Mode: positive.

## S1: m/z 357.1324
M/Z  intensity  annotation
99.0439  2  C5H7O2+
124.0758  3
126.0551  2
127.0388  21  C6H7O3+
167.0702  11  C9H11O3+
184.0967  46  C9H14NO3+
185.0806  24  C9H13O4+
188.9852  3
206.0116  9
224.0222  20  C6H10NO6S+
264.0534  100  C9H14NO6S+
282.0636  7  C9H16NO7S+
322.0955  4  C12H20NO7S+
Which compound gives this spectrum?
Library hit: topiramate; C12H21NO8S; [M+NH4]+; C1(C)(C)OC2C3OC(C)(C)OC3COC2(COS(N)(=O)=O)O1. Stereochemistry is not determined. Compound class: Organoheterocyclic compounds / Dioxolopyrans. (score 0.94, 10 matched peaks). tR 172 s.

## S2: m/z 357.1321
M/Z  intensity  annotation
99.0439  3  C5H7O2+
113.0595  2
124.0752  3
126.0544  2
127.0388  22  C6H7O3+
167.0702  11  C9H11O3+
184.0967  48  C9H14NO3+
185.0806  21  C9H13O4+
188.9848  4
206.0115  8
224.0221  18  C6H10NO6S+
264.0533  100  C9H14NO6S+
282.0630  7  C9H16NO7S+
322.0959  3  C12H20NO7S+
What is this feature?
Neutral formula C12H21NO8S ([M+NH4]+); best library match topiramate, SMILES CC1(C)OC2COC3(COS(N)(=O)=O)OC(C)(C)OC3C2O1. A positional isomer or stereoisomer could give the same spectrum. Class: Organoheterocyclic compounds / Dioxolopyrans. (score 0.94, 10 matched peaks). tR 181 s.

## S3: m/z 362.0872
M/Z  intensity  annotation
113.0594  5  C6H9O2+
127.0388  2
185.0810  3  C9H13O4+
207.0625  31  C9H12NaO4+
258.0119  2
265.1044  58  C12H18NaO5+
282.1305  3  C12H21NNaO5+
362.0877  100  C12H21NNaO8S+ precursor
Annotation?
C12H21NO8S, seen as [M+Na]+. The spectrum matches topiramate, CC1(C)OC2COC3(COS(N)(=O)=O)OC(C)(C)OC3C2O1 (MSI level 2). Isomers are not excluded. Belongs to Organoheterocyclic compounds / Dioxolopyrans. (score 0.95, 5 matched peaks). tR 182 s.

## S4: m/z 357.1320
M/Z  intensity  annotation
99.0434  2  C5H7O2+
124.0752  3
127.0389  23  C6H7O3+
167.0701  12  C9H11O3+
184.0968  48  C9H14NO3+
185.0806  23  C9H13O4+
188.9852  3
206.0118  7
224.0225  18  C6H10NO6S+
256.0143  2
258.0120  8
264.0534  100  C9H14NO6S+
282.0640  7  C9H16NO7S+
296.0280  3
322.0945  3  C12H20NO7S+
324.0645  2
Identity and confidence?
Neutral formula C12H21NO8S ([M+NH4]+); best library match topiramate, SMILES CC1(C)OC2COC3(COS(N)(=O)=O)OC(C)(C)OC3C2O1. Stereochemistry is not determined. Compound class: Organoheterocyclic compounds > Dioxolopyrans. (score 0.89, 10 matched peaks). tR 190 s.

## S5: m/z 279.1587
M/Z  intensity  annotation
149.0232  100  C8H5O3+
166.1220  5
229.9232  2
Best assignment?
Ion C16H23O4+, likely [M+H]+ of C16H22O4; structure open. Class: Benzene and substituted derivatives. Estimated probability 0.93. tR 206 s.
Candidates for C16H22O4 [M+H]+, with the chance of each: 30% Diisobutyl phthalate, CC(C)COC(=O)c1ccccc1C(=O)OCC(C)C; 7% Dibutyl phthalate, CCCCOC(=O)c1ccccc1C(=O)OCCCC; 6% Octyl hydrogen phthalate, CCCCCCCCOC(=O)c1ccccc1C(=O)O; 57% none of these

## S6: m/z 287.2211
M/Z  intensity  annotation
121.1011  6  C9H13+
139.1116  16  C9H15O+
159.1171  2
177.0673  10
185.1171  100  C10H17O3+
201.1641  3
203.1278  26  C10H19O4+
213.1635  2
229.1952  3
231.1738  2
243.2106  4
269.2258  14
Best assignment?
Ion C16H31O4+, likely [M+H]+ of C16H30O4; structure open. Class: Fatty Acyls. Estimated probability 1.00. tR 404 s.
Candidates for C16H30O4 [M+H]+, with the chance of each: 24% Diisopropyl sebacate, CC(C)OC(=O)CCCCCCCCC(=O)OC(C)C; 76% none of these

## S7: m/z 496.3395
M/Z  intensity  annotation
104.1068  41  C5H14NO+
184.0733  100  C5H15NO4P+
195.0417  3
258.1100  3
313.2736  3
440.1324  3
478.3292  10  C24H49NO6P+
496.3394  22  C24H51NO7P+ precursor
Annotation?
[M+H]+ of LPC 16:0, C24H50NO7P (rule-based lipid annotation). tR 453 s.

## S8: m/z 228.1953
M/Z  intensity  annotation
95.0852  49  C7H11+
97.1009  18  C7H13+
109.1011  46  C8H13+
111.0803  7  C7H11O+
119.0854  13  C9H11+
123.1168  8  C9H15+
133.1012  18  C10H13+
135.1169  6  C10H15+
137.0962  11
147.1169  10  C11H15+
149.1324  7  C11H17+
151.1117  5  C10H15O+
151.1481  14  C11H19+
175.1481  100  C13H19+
193.1586  60  C13H21O+
210.1853  55  C13H24NO+
211.1694  28  C13H23O2+
228.1957  57  C13H26NO2+ precursor
Identity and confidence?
Ion formula C13H26NO2+; adduct and structure open. Class: Fatty Acyls. Estimated probability 1.00. tR 585 s.

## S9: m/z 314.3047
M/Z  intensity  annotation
95.0852  12  C7H11+
97.1009  6  C7H13+
109.1010  10  C8H13+
111.1166  2  C8H15+
123.1167  5  C9H15+
137.1324  3
182.0627  2
253.2525  8  C17H33O+
286.3105  4
296.2943  28  C19H38NO+
297.2786  90  C19H37O2+
314.3048  100  C19H40NO2+ precursor
Identity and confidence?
C19H39NO2, seen as [M+H]+. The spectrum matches Heptadecanoyl Ethanolamide, C(CCCC)CCCCCCCCCCCC(=O)NCCO (MSI level 2). Shorthand NAE 17:0. The spectrum does not place double bonds or branches. (Organonitrogen compounds). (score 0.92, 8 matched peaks). tR 591 s.

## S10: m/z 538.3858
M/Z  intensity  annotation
104.1067  47  C5H14NO+
184.0732  100  C5H15NO4P+
258.1102  3
355.3205  3
520.3763  14  C27H55NO6P+
538.3862  29  C27H57NO7P+ precursor
Identity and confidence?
Level 3: LPC 19:0 | C27H56NO7P | [M+H]+. tR 597 s.

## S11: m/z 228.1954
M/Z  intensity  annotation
95.0852  52  C7H11+
97.1009  18  C7H13+
109.1010  49  C8H13+
111.0803  7  C7H11O+
119.0854  13  C9H11+
123.1167  7  C9H15+
133.1011  20  C10H13+
135.1168  7  C10H15+
137.0962  10
147.1169  9  C11H15+
149.1325  8  C11H17+
151.1116  7  C10H15O+
151.1481  15  C11H19+
175.1480  100  C13H19+
193.1586  62  C13H21O+
210.1852  54  C13H24NO+
211.1693  28  C13H23O2+
228.1957  56  C13H26NO2+ precursor
Best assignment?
Ion formula C13H26NO2+; adduct and structure open. Class: Fatty Acyls. Estimated probability 1.00. tR 619 s.

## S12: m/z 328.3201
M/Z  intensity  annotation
95.0853  3  C7H11+
100.1118  31  C6H14N+
105.0333  3
109.1009  1
118.1225  5  C6H16NO+
137.0231  10
138.0263  1
184.0413  1
215.0701  26
216.0734  12
249.1457  1
255.2317  53  C16H31O2+
310.3099  5  C20H40NO+
311.2940  15  C20H39O2+
328.3205  100  C20H42NO2+ precursor
Best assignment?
Ion C20H42NO2+, likely [M+H]+ of C20H41NO2; structure open. Class: Fatty Acyls. Estimated probability 0.94. tR 669 s.
Candidates for C20H41NO2 [M+H]+, with the chance of each: 48% 2-(diethylamino)ethyl tetradecanoate, CCCCCCCCCCCCCC(=O)OCCN(CC)CC; 52% none of these

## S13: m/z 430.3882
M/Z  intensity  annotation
98.0963  2
116.1069  2
156.1382  12  C9H18NO+
174.1488  81  C9H20NO2+
297.2787  60  C19H37O2+
311.2940  6  C20H39O2+
372.1651  2
412.3789  4  C25H50NO3+
430.3888  100  C25H52NO4+ precursor
Best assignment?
Ion C25H52NO4+, likely [M+H]+ of C25H51NO4; structure open. Class: Fatty Acyls. Estimated probability 0.98. tR 751 s.
Candidates for C25H51NO4 [M+H]+, with the chance of each: 17% CCCCCCCCCCCCCCCC(=O)OC(C)CN(CC(C)O)CC(C)O (in silico); 83% none of these

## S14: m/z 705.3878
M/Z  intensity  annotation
405.2168  100
405.9320  3
495.1547  18  C22H20FN8O5+
649.3478  17  C35H46FN6O5+
Identity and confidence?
Ion C37H50FN8O5+; neutral C37H49FN8O5, RDBE 17; structure open. tR 756 s.

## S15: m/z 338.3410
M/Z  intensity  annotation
95.0853  10
97.1010  15  C7H13+
100.0755  6
109.1011  10  C8H13+
111.1167  12  C8H15+
114.0912  11  C6H12NO+
121.1011  8  C9H13+
123.1169  7  C9H15+
128.1071  10  C7H14NO+
135.1169  13  C10H15+
142.1227  8  C8H16NO+
149.1325  12  C11H17+
156.1383  6  C9H18NO+
163.1482  8  C12H19+
170.1541  6  C10H20NO+
303.3048  36  C22H39+
321.3152  37  C22H41O+
338.3420  100  C22H44NO+ precursor
Annotation?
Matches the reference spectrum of FA 22:1 amide: C22H43NO, ion [M+H]+. (fatty acid amide). tR 827 s.

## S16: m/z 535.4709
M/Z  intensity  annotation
93.0696  5  C7H9+
95.0852  30  C7H11+
97.1009  18  C7H13+
107.0854  6  C8H11+
109.1010  34  C8H13+
111.0804  2  C7H11O+
111.1167  9  C8H15+
121.1010  24  C9H13+
123.1168  15  C9H15+
135.1168  19  C10H15+
137.1324  4  C10H17+
149.1323  6  C11H17+
151.1479  2  C11H19+
191.1793  11  C14H23+
209.1898  22  C14H25O+
235.2421  2  C17H31+
253.2525  9  C17H33O+
535.4716  100  C34H63O4+ precursor
Annotation?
Ion formula C34H63O4+; adduct and structure open. Class: Glycerolipids. Estimated probability 0.95. tR 832 s.

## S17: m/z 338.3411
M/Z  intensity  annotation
95.0853  9
97.1009  14  C7H13+
100.0755  5
109.1011  7  C8H13+
111.1167  10  C8H15+
114.0912  9  C6H12NO+
121.1011  7  C9H13+
123.1168  5  C9H15+
125.0961  5
128.1070  8  C7H14NO+
135.1169  9  C10H15+
142.1227  7  C8H16NO+
149.1324  9  C11H17+
156.1383  5  C9H18NO+
163.1481  7  C12H19+
303.3047  28  C22H39+
321.3151  31  C22H41O+
338.3418  100  C22H44NO+ precursor
What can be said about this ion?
Lipid FA 22:1 amide (C22H43NO, [M+H]+), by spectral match. Compound class: fatty acid amide. tR 848 s.

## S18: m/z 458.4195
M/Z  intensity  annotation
98.0962  2
116.1070  2
156.1384  12  C9H18NO+
174.1489  71  C9H20NO2+
192.1597  1
325.3104  68  C21H41O2+
440.4104  6  C27H54NO3+
458.4207  100  C27H56NO4+ precursor
Annotation?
Ion C27H56NO4+, likely [M+H]+ of C27H55NO4; structure open. Class: Fatty Acyls. Estimated probability 0.94. tR 897 s.
Candidates for C27H55NO4 [M+H]+, with the chance of each: 10% CCCCCCCCCCCCCCCCCC(=O)OC(C)CN(CC(C)O)CC(C)O (in silico); 90% none of these

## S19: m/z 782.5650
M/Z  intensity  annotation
146.9816  100  C2H5NaO4P+
184.0733  2
239.2367  2
265.2522  3
441.2373  3
467.2533  5  C23H41NaO6P+
577.5182  54  C37H69O4+
599.5001  72  C37H68NaO4+
723.4932  20  C39H73NaO8P+
782.5662  7  C42H82NNaO8P+ precursor
Annotation?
[M+Na]+ of PC 34:1, C42H82NO8P. Estimated probability 0.97. tR 1215 s.

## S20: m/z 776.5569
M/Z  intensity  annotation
91.0538  6  C7H7+
93.0695  7  C7H9+
95.0852  5  C7H11+
105.0696  5  C8H9+
107.0853  5  C8H11+
109.1010  2
117.0696  4
119.0854  7  C9H11+
121.1010  4
131.0855  6  C10H11+
133.1010  5  C10H13+
145.1010  4  C11H13+
147.1168  3
159.1168  3
184.0733  5  C5H15NO4P+
294.3152  18  C20H40N+
385.2736  100  C25H37O3+
392.2919  24  C20H43NO4P+
What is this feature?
Ion formula C45H79NO7P+; adduct and structure open. Class: Glycerophospholipids. Estimated probability 1.00. tR 1285 s.

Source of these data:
Acquired on: LTQ Velos ETD
Method: LC-MS/MS lipidomics, positive mode
Run type: pooled QC
Title: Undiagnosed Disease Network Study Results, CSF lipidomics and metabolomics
